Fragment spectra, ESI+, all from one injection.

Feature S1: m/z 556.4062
86.096: 100 <C5H12N+>
72.081: 53 <C4H10N+>
213.160: 46 <C11H21N2O2+>
185.165: 45 <C10H21N2O+>
326.244: 26 <C17H32N3O3+>
70.065: 20 <C4H8N+>
425.309: 9
231.170: 7 <C11H23N2O3+>
216.143: 6
215.139: 5 <C10H19N2O3+>
55.054: 5 <C4H7+>
397.320: 5 <C26H41N2O+ loss of C2H13N3O5>
344.255: 4 <C17H34N3O4+>
312.224: 4
110.071: 4
150.073: 3
164.068: 3
264.202: 3
69.070: 3
ID: Ion C28H54N5O6+, likely [M+H]+ of C28H53N5O6; structure open. RT 4.9 min.

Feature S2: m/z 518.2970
159.092: 100 <C10H11N2+>
86.096: 51 <C5H12N+>
132.081: 24 <C9H10N+>
318.180: 22 <C17H24N3O3+>
301.155: 20 <C17H21N2O3+>
144.081: 14 <C10H10N+>
130.065: 13 <C9H8N+>
70.065: 9 <C4H8N+>
187.086: 8 <C11H11N2O+>
115.050: 8 <C4H7N2O2+>
170.060: 6 <C11H8NO+>
369.192: 6 <C20H25N4O3+ loss of C6H15NO3>
246.124: 6 <C13H16N3O2+>
91.060: 6
110.071: 5 <C5H8N3+>
69.070: 5 <C5H9+>
95.049: 3
72.081: 3
ID: Ion C26H40N5O6+, likely [M+H]+ of C26H39N5O6; structure open. Likely class: Polypeptides. RT 4.6 min.

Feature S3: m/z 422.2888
369.242: 100 <C24H33O3+ loss of 2 H2O + NH3>
405.262: 83 <C24H37O5+ loss of NH3>
351.232: 44 <C24H31O2+ loss of H9NO3>
387.252: 42 <C24H35O4+ loss of H2O + NH3>
93.070: 36 <C7H9+>
95.086: 35 <C7H11+>
341.246: 33 <C23H33O2+ loss of CH7NO3>
81.070: 28 <C6H9+>
107.085: 24 <C8H11+>
109.101: 23 <C8H13+>
119.085: 18 <C9H11+>
323.236: 18 <C23H31O+ loss of CH9NO4>
67.054: 16 <C5H7+>
131.085: 15 <C10H11+>
85.065: 15
133.101: 14 <C10H13+>
159.117: 14 <C12H15+>
199.148: 13 <C15H19+>
145.101: 12 <C11H13+>
157.102: 12 <C12H13+>
105.070: 12 <C8H9+>
171.117: 11 <C13H15+>
ID: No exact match. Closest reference: Dehydrocholic acid, CC(CCC(=O)O)C1CCC2C3C(=O)CC4CC(=O)CCC4(C)C3CC(=O)C12C ([M+NH4]+ 420.2744), shifted by +2.0157 (+H2). (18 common, 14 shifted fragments) That gives C24H36O5 ([M+NH4]+). Suggests two more hydrogens (a reduced form). Treat the relationship as a lead only. RT 6.0 min.

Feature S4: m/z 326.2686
308.258: 100 <C19H34NO2+ loss of H2O>
82.065: 68 <C5H8N+>
59.049: 62 <C3H7O+>
81.070: 31 <C6H9+>
93.069: 28 <C7H9+>
55.054: 26 <C4H7+>
69.070: 25 <C5H9+>
326.270: 22 <precursor>
94.065: 22 <C6H8N+>
67.054: 18 <C5H7+>
83.085: 16 <C6H11+>
80.049: 16 <C5H6N+>
60.045: 15 <C2H6NO+>
97.101: 15 <C7H13+>
107.085: 14 <C8H11+>
95.086: 14 <C7H11+>
105.070: 14 <C8H9+>
79.054: 14 <C6H7+>
117.091: 13 <C6H13O2+>
290.247: 13 <C19H32NO+ loss of 2 H2O>
57.070: 13 <C4H9+>
309.227: 11
ID: Ion formula C19H36NO3+; adduct and structure open. RT 5.0 min.

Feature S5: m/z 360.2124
86.096: 100 <C5H12N+>
201.123: 47 <C9H17N2O3+ loss of C7H13NO3>
200.139: 17 <C9H18N3O2+ loss of C7H12O4>
70.065: 16 <C4H8N+>
229.118: 14 <C10H17N2O4+ loss of C6H13NO2>
141.102: 10 <C7H13N2O+>
132.102: 9 <C6H14NO2+>
72.081: 8 <C4H10N+>
183.113: 8 <C9H15N2O2+ loss of C7H15NO4>
88.039: 7 <C3H6NO2+>
87.100: 7
228.134: 6 <C10H18N3O3+ loss of C6H12O3>
156.102: 6 <C8H14NO2+>
155.118: 5 <C8H15N2O+>
69.070: 5 <C5H9+>
98.023: 4 <C4H4NO2+>
138.091: 4
113.107: 3 <C6H13N2+>
143.118: 3 <C7H15N2O+>
96.081: 3
229.155: 3 <C11H21N2O3+ loss of C5H9NO3>
87.055: 3 <C3H7N2O+>
ID: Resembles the [M+H]+ spectrum of aspartylleucine (CC(C)CC(NC(=O)C(N)CC(=O)O)C(=O)O, m/z 247.1288); the precursor differs by +C6H11NO. 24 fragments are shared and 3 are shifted. Ion C16H30N3O6+, neutral C16H29N3O6. Treat the relationship as a lead only. RT 4.1 min.

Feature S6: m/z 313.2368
295.225: 100 <C18H31O3+ loss of H2O>
71.085: 60 <C5H11+>
277.216: 58 <C18H29O2+ loss of 2 H2O>
99.081: 46 <C6H11O+>
141.127: 43
81.070: 41 <C6H9+>
67.054: 40 <C5H7+>
95.086: 37 <C7H11+>
93.070: 34 <C7H9+>
55.054: 29 <C4H7+>
57.070: 29 <C4H9+>
79.054: 24 <C6H7+>
169.122: 22 <C10H17O2+ loss of C8H16O2>
163.111: 19 <C11H15O+ loss of C7H18O3>
69.070: 18 <C5H9+>
109.101: 18 <C8H13+>
97.101: 18 <C7H13+>
83.085: 18 <C6H11+>
135.117: 17 <C10H15+ loss of C8H18O4>
71.049: 17 <C4H7O+>
107.085: 16 <C8H11+>
121.101: 16 <C9H13+ loss of C9H20O4>
ID: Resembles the [M+H-H2O]+ spectrum of FA 18:1;O2 (m/z 297.2424); the precursor differs by +O. 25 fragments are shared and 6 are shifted. Ion formula C18H33O4+. The formula is firmer than the structure. RT 6.8 min.

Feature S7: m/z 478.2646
120.081: 100 <C8H10N+>
72.081: 68 <C4H10N+>
234.123: 36 <C12H16N3O2+>
86.096: 36 <C5H12N+>
262.118: 33 <C13H16N3O3+>
70.065: 29 <C4H8N+>
130.065: 28 <C9H8N+>
361.187: 27 <C18H25N4O4+ loss of C5H11NO2>
175.086: 15 <C10H11N2O+>
84.081: 13 <C5H10N+>
172.076: 9 <C11H10NO+>
87.055: 8 <C3H7N2O+>
217.154: 7 <C10H21N2O3+>
217.097: 7 <C12H13N2O2+>
110.071: 5 <C5H8N3+>
98.024: 5 <C4H4NO2+>
302.149: 5 <C16H20N3O3+ loss of C7H16N2O3>
55.054: 5 <C4H7+>
116.071: 4 <C5H10NO2+>
144.081: 4
263.140: 4
56.050: 4
ID: Ion C23H36N5O6+, likely [M+H]+ of C23H35N5O6; structure open. Likely class: Polypeptides. RT 4.2 min.
Ranked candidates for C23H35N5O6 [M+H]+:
CC(C)C(NC(=O)C(NC(=O)C(Cc1ccccc1)NC(=O)C(N)CC(N)=O)C(C)C)C(=O)O (in silico): 0.22
not listed: 0.78

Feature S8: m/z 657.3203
70.065: 100 <C4H8N+>
84.081: 24 <C5H10N+>
86.096: 15 <C5H12N+>
84.044: 15 <C4H6NO+>
657.315: 12 <precursor>
115.087: 11 <C5H11N2O+>
101.071: 11 <C4H9N2O+>
129.102: 11 <C6H13N2O+>
486.255: 10 <C21H36N5O8+ loss of C6H9N3O3>
127.087: 10 <C6H11N2O+>
210.088: 8 <C9H12N3O3+>
224.103: 8 <C10H14N3O3+>
226.118: 8 <C10H16N3O3+>
269.123: 6
526.224: 6 <C21H32N7O9+ loss of C6H13NO2>
509.199: 6
110.071: 6 <C5H8N3+>
72.081: 6 <C4H10N+>
137.071: 5 <C7H9N2O+>
127.050: 5 <C5H7N2O2+>
380.154: 4
87.055: 4 <C3H7N2O+>
ID: Ion C27H45N8O11+, likely [M+H]+ of C27H44N8O11; structure open. Likely class: Polypeptides. RT 3.4 min.

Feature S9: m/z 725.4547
70.065: 100 <C4H8N+>
169.133: 35 <C9H17N2O+>
86.096: 30 <C5H12N+>
555.351: 24
594.359: 16 <C28H48N7O7+ loss of C6H13NO2>
72.081: 9 <C4H10N+>
197.128: 9 <C10H17N2O2+>
143.118: 9 <C7H15N2O+>
120.081: 7 <C8H10N+>
566.364: 7 <C27H48N7O6+ loss of C7H13NO3>
481.276: 7 <C22H37N6O6+>
424.256: 6 <C20H34N5O5+>
725.445: 6
311.171: 6
254.151: 5
129.102: 5 <C6H13N2O+>
84.081: 5 <C5H10N+>
396.259: 5
84.044: 4 <C4H6NO+>
268.165: 3
367.232: 3
157.096: 2
ID: Ion C34H61N8O9+, likely [M+H]+ of C34H60N8O9; structure open. RT 4.7 min.

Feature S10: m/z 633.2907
601.265: 100 <C33H37N4O7+ loss of CH4O>
279.112: 67 <C17H15N2O2+>
339.133: 64 <C19H19N2O4+>
297.124: 49 <C17H17N2O3+>
337.117: 43 <C19H17N2O4+>
478.195: 30 <C26H28N3O6+ loss of C8H13NO2>
460.187: 27 <C26H26N3O5+ loss of C8H15NO3>
177.054: 21 <C10H9O3+>
265.133: 17 <C17H17N2O+>
287.139: 17 <C16H19N2O3+>
510.224: 16 <C27H32N3O7+ loss of C7H9NO>
309.123: 15 <C18H17N2O3+>
86.096: 14 <C5H12N+>
371.161: 13 <C20H23N2O5+>
70.065: 12 <C4H8N+>
145.028: 11 <C9H5O2+>
166.087: 11 <C9H12NO2+>
369.142: 11 <C17H23NO8+•>
633.289: 11 <precursor>
321.124: 9 <C19H17N2O3+>
310.131: 9
251.116: 9
ID: Ion C34H41N4O8+, likely [M+H]+ of C34H40N4O8; structure open. Likely class: Tetrapyrroles and derivatives. RT 5.1 min.
Ranked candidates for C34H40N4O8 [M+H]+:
C=CC1=C(C)C(Cc2[nH]c(C3c4[nH]c(CC5NC(=O)C(C)=C5CCO)c(C)c4C(=O)C3C(=O)OC)c(CCC(=O)O)c2C)NC1=O: 0.45
COC(=O)C1C(=O)c2c([nH]c(Cc3[nH]c(C=O)c(C)c3CCO)c2C)C1c1[nH]c(CC2NC(=O)C(C)=C2C)c(C)c1CCC(=O)O (in silico): 0.03
not listed: 0.52

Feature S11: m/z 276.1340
83.060: 100 <C4H7N2+ loss of C10H11NO3>
276.133: 46 <precursor>
159.092: 43 <C10H11N2+ loss of C4H7NO3>
259.107: 31 <C14H15N2O3+ loss of NH3>
144.081: 26 <C10H10N+ loss of C4H8N2O3>
132.081: 25 <C9H10N+ loss of C5H8N2O3>
86.096: 16 <C5H12N+ loss of C9H6N2O3>
84.081: 15 <C5H10N+ loss of C9H8N2O3>
130.065: 11 <C9H8N+ loss of C5H10N2O3>
60.045: 10 <C2H6NO+>
132.102: 8 <C6H14NO2+ loss of C8H4N2O>
85.084: 7
170.060: 7 <C11H8NO+ loss of C3H10N2O2>
88.039: 6 <C3H6NO2+ loss of C11H12N2O>
120.081: 6 <C8H10N+ loss of C6H8N2O3>
230.128: 5 <C13H16N3O+ loss of CH2O2>
56.050: 5 <C3H6N+>
70.065: 4 <C4H8N+>
180.888: 4
226.894: 4
142.065: 3
118.840: 3
ID: Ion formula C14H18N3O3+; adduct and structure open. Likely class: Carboxylic acids and derivatives. RT 2.9 min.

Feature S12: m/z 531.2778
70.065: 100 <C4H8N+>
216.098: 61 <C8H14N3O4+>
86.096: 54 <C5H12N+>
105.066: 51 <C3H9N2O2+>
203.102: 50 <C8H15N2O4+>
60.045: 47 <C2H6NO+>
84.081: 39 <C5H10N+>
116.071: 28 <C5H10NO2+>
129.102: 26 <C6H13N2O+>
72.081: 25 <C4H10N+>
329.181: 17
229.155: 16 <C11H21N2O3+>
84.044: 14 <C4H6NO+>
181.061: 11 <C8H9N2O3+>
110.071: 10 <C5H8N3+>
316.186: 8 <C14H26N3O5+>
164.034: 7 <C8H6NO3+>
120.081: 5 <C8H10N+>
101.071: 5 <C4H9N2O+>
185.165: 5 <C10H21N2O+>
102.055: 4 <C4H8NO2+>
136.076: 4 <C8H10NO+>
ID: Ion C22H39N6O9+, likely [M+H]+ of C22H38N6O9; structure open. RT 3.2 min.

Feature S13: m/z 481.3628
481.363: 100 <precursor>
463.353: 57 <C27H47N2O4+ loss of H2O>
104.107: 42 <C5H14NO+>
191.154: 15 <C12H19N2+>
126.022: 14
237.160: 14 <C13H21N2O2+>
184.073: 13 <C9H12O4+•>
86.096: 11 <C5H12N+>
445.340: 11 <C27H45N2O3+ loss of 2 H2O>
463.273: 10
247.217: 8 <C16H27N2+>
293.222: 8 <C17H29N2O2+ loss of C10H20O3>
81.070: 7 <C6H9+>
462.270: 7
338.255: 7 <C19H34N2O3+•>
125.000: 6
60.081: 5 <C3H10N+>
105.110: 5
119.086: 5 <C9H11+>
79.054: 5 <C6H7+>
55.055: 4 <C4H7+>
84.080: 4 <C5H10N+>
ID: Tentative composition C27H49N2O5+. RT 5.4 min.
Ranked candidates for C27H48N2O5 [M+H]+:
[O-][N+]12CCCC3(O)CCCCCC4CCN5CCCC(O)(CCCCCCC(CC1)OC32)C5O4 (in silico): 0.07
[O-][N+]12CCCC3(O)CCCCCCC4CCN5CCCC(O)(CCCCCC(CC1)OC32)C5O4 (in silico): 0.03
not listed: 0.90

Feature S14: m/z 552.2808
159.092: 100 <C10H11N2+>
120.081: 45 <C8H10N+>
132.081: 29 <C9H10N+>
318.181: 22 <C17H24N3O3+>
301.155: 17 <C17H21N2O3+>
130.065: 15 <C9H8N+>
86.096: 14 <C5H12N+>
70.065: 11 <C4H8N+>
403.174: 9 <C23H23N4O3+ loss of C6H15NO3>
187.087: 9 <C11H11N2O+>
144.081: 8 <C10H10N+>
274.120: 7
84.081: 6 <C5H10N+>
170.060: 5 <C11H8NO+>
110.071: 5 <C5H8N3+>
160.076: 5 <C10H10NO+>
421.185: 5 <C23H25N4O4+ loss of C6H13NO2>
115.050: 4 <C4H7N2O2+>
91.063: 4
504.766: 3
105.070: 3
81.070: 3
ID: Ion C29H38N5O6+, likely [M+H]+ of C29H37N5O6; structure open. Likely class: Polypeptides. RT 4.7 min.

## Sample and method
Organism or sample type: Mus musculus
MS platform: Q Exactive
Preparation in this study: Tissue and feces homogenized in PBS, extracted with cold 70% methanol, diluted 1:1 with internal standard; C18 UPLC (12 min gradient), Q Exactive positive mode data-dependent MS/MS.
Extract: 70% methanol
Material: feces
Genotype: heterozygous Baat knockout
Title: BAAT knockout mouse metabolome
Repository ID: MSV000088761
